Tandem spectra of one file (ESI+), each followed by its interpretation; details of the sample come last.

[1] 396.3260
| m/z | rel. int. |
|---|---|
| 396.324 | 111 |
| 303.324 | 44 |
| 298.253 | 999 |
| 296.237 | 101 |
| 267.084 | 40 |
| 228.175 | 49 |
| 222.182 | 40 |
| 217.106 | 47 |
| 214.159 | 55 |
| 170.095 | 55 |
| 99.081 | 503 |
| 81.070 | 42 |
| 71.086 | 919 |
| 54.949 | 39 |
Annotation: Best ion formula, uncertain: C27H42NO+. (p = 0.60). Elutes at 6.7 min.
Fragment ions: m/z 71.086 C5H11+ | m/z 81.070 C6H9+ | m/z 99.081 C6H11O+ | m/z 214.159 C15H20N+ | m/z 228.175 C16H22N+ | m/z 296.237 C21H30N+ | m/z 298.253 C21H32N+ (loss of C6H10O) | m/z 396.324 C27H42NO+ precursor

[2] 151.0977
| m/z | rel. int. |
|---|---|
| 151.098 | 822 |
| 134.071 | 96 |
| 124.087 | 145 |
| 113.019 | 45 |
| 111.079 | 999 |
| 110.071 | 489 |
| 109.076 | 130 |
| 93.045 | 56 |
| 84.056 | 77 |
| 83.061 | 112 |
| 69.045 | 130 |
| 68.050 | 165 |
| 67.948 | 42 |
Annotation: Composition C7H11N4+; not identified further. (p = 0.99). Elutes at 7.9 min.
Fragment ions: m/z 68.050 C4H6N+ (loss of C3H5N3) | m/z 69.045 C3H5N2+ (loss of C4H6N2) | m/z 83.061 C4H7N2+ (loss of C3H4N2) | m/z 84.056 C3H6N3+ (loss of C4H5N) | m/z 93.045 C5H5N2+ (loss of C2H6N2) | m/z 109.076 C6H9N2+ (loss of CH2N2) | m/z 110.071 C5H8N3+ (loss of C2H3N) | m/z 124.087 C6H10N3+ (loss of HCN) | m/z 134.071 C7H8N3+ (loss of NH3) | m/z 151.098 C7H11N4+ precursor

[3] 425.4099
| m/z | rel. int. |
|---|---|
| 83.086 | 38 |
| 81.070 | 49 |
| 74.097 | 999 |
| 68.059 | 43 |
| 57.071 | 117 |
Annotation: Composition C26H53N2O2+; not identified further. Another ion of the same compound would help confirm this. (p = 0.95). Elutes at 6.1 min.
Fragment ions: m/z 57.071 C4H9+ | m/z 74.097 C4H12N+ | m/z 81.070 C6H9+

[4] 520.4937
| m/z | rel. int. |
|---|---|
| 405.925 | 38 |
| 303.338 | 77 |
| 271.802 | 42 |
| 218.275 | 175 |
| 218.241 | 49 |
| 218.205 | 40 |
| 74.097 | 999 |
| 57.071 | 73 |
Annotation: Unassigned. Elutes at 6.6 min.

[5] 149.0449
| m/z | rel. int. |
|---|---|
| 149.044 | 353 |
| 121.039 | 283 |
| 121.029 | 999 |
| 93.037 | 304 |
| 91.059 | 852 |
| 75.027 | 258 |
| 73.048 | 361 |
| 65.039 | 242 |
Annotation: Not annotated. Elutes at 6.1 min.

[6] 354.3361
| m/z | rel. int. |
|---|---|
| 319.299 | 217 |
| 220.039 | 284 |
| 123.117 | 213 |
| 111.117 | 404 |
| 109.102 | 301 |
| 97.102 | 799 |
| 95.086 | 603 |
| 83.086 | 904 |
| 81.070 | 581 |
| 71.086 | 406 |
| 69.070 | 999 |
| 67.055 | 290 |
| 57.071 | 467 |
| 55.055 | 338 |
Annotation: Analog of FA 22:1 amide; mass difference +15.9949, +O. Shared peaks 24, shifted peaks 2. Likely C22H43NO2, observed as [M+H]+. The scaffold is a hypothesis. Elutes at 6.2 min.
Fragment ions: m/z 55.055 C4H7+ | m/z 57.071 C4H9+ | m/z 67.055 C5H7+ | m/z 69.070 C5H9+ | m/z 71.086 C5H11+ | m/z 81.070 C6H9+ | m/z 83.086 C6H11+ | m/z 95.086 C7H11+ | m/z 97.102 C7H13+ | m/z 109.102 C8H13+ | m/z 111.117 C8H15+ | m/z 123.117 C9H15+ | m/z 319.299 C22H39O+ (loss of H2O + NH3)

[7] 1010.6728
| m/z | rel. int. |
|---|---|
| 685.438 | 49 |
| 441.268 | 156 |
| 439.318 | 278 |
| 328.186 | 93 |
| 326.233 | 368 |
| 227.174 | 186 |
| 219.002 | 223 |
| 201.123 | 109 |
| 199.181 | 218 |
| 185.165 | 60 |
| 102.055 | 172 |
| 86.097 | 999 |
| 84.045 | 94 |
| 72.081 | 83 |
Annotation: Level 4: C51H91N7O13 | [M+H]+. Elutes at 6.1 min.
Fragment ions: m/z 72.081 C4H10N+ | m/z 84.045 C4H6NO+ | m/z 86.097 C5H12N+ | m/z 102.055 C4H8NO2+ | m/z 185.165 C10H21N2O+ | m/z 199.181 C11H23N2O+ | m/z 201.123 C9H17N2O3+ | m/z 326.233 C18H32NO4+ | m/z 441.268 C16H37N6O8+ | m/z 685.438 C34H61N4O10+

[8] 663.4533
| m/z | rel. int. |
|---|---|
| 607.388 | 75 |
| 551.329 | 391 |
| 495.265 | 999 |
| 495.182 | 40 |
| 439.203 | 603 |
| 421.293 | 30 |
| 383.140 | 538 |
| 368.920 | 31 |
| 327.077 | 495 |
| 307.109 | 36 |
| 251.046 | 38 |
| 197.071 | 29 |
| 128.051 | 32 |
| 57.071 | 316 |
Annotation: No confident match or formula. Elutes at 6.4 min.

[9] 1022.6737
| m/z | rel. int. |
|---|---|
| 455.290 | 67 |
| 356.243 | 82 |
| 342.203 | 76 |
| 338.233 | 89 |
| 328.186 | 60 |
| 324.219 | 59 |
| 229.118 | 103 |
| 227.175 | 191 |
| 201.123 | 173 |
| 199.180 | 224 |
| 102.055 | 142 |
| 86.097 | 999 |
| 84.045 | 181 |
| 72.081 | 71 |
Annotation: C52H92N7O13+; most likely C52H91N7O13 as [M+H]+. No structure assigned. (p = 0.96). Elutes at 6.2 min.
Fragment ions: m/z 72.081 C4H10N+ | m/z 84.045 C4H6NO+ | m/z 86.097 C5H12N+ | m/z 102.055 C4H8NO2+ | m/z 199.180 C11H23N2O+ | m/z 201.123 C9H17N2O3+ | m/z 227.175 C12H23N2O2+ | m/z 229.118 C10H17N2O4+ | m/z 324.219 C19H26N5+ | m/z 338.233 C19H32NO4+ | m/z 342.203 C16H28N3O5+ | m/z 356.243 C19H34NO5+ | m/z 455.290 C27H39N2O4+

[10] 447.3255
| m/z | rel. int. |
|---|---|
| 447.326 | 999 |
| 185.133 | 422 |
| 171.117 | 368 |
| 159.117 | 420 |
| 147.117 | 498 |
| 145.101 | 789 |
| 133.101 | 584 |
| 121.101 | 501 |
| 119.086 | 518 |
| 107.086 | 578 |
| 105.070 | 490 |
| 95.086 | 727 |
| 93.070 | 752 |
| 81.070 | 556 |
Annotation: Level 4: C31H43O2+. Elutes at 6.3 min.
Fragment ions: m/z 81.070 C6H9+ | m/z 93.070 C7H9+ | m/z 95.086 C7H11+ | m/z 105.070 C8H9+ | m/z 107.086 C8H11+ | m/z 119.086 C9H11+ | m/z 121.101 C9H13+ | m/z 133.101 C10H13+ | m/z 145.101 C11H13+ | m/z 147.117 C11H15+ | m/z 159.117 C12H15+ | m/z 171.117 C13H15+ | m/z 185.133 C14H17+ | m/z 447.326 C31H43O2+ precursor

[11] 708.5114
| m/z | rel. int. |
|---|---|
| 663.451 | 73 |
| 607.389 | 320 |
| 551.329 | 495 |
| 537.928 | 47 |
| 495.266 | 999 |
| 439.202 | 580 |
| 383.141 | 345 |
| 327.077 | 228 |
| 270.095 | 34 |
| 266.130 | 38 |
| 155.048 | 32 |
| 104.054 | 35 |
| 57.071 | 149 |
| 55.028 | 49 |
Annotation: No annotation. Elutes at 6.5 min.

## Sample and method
Listed for the study as a whole: Botrytis cinerea, Bacillus subtilis
Acquired on: Q Exactive HF
Method: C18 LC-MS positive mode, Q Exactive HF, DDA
Study: Botrytis-Bacillus - Interaction
MassIVE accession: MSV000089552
